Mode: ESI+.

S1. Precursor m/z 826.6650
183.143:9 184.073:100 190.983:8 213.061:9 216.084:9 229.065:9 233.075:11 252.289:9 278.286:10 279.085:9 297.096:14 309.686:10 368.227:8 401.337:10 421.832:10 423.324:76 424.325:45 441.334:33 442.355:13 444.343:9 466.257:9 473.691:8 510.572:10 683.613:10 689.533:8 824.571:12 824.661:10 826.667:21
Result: [M+H]+ of PC O-40:3, C48H92NO7P (rule-based lipid annotation). Retention time: 9.7 min.
Peaks:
- 683.613 C42H84O4P+
- 441.334 C22H50O6P+
- 184.073 C5H15NO4P+

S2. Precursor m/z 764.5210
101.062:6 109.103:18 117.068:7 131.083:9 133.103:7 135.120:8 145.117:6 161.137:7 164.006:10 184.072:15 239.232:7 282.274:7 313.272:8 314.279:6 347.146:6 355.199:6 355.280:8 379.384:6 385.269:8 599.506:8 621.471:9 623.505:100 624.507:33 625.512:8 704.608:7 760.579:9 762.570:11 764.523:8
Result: Ion formula C43H75NO8P+; adduct and structure open. Retention time: 12.2 min.
Peaks:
- 764.523 precursor
- 623.505 C41H67O4+
- 599.506 C39H67O4+

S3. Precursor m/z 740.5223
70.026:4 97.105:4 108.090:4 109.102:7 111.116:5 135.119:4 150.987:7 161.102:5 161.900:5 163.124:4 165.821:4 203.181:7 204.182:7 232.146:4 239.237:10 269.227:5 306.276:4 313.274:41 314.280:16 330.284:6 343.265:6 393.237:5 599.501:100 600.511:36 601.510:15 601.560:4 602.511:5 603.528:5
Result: Lipid: PE 36:4 (C41H74NO8P, [M+H]+). Retention time: 13.1 min.
Peaks:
- 600.511 C35H71NO4P+
- 599.501 C39H67O4+
- 343.265 C23H35O2+
- 313.274 C19H37O3+
- 269.227 C20H29+
- 239.237 C16H31O+
- 203.181 C15H23+
- 111.116 C8H15+
- 109.102 C8H13+

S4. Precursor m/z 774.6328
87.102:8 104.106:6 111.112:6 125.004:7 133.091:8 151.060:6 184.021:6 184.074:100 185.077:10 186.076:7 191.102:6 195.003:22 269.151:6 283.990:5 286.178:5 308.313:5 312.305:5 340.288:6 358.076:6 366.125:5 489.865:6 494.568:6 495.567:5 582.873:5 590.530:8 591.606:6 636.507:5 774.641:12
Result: Lipid: PC O-36:1 (C44H88NO7P, [M+H]+). Retention time: 13.2 min.
Peaks:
- 774.641 precursor
- 591.606 C40H79O2+
- 590.530 C34H73NO4P+
- 494.568 C34H72N+
- 286.178 C11H29NO5P+
- 269.151 C11H26O5P+
- 184.074 C5H15NO4P+

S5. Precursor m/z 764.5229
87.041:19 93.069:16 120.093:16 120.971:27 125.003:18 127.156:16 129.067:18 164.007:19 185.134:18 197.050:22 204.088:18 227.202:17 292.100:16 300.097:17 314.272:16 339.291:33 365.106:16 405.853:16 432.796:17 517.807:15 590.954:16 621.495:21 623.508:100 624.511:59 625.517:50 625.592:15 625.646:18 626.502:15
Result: Lipid: PE 38:6 (C43H74NO8P, [M+H]+). Retention time: 13.3 min.
Peaks:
- 625.517 C41H69O4+
- 624.511 C37H71NO4P+
- 339.291 C21H39O3+
- 204.088 C8H14NO5+
- 93.069 C7H9+

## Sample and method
Organism listed for the study: Homo sapiens
Mass spectrometer: maXis
Material: fermented food
Data set: CF Sputum vs. Food
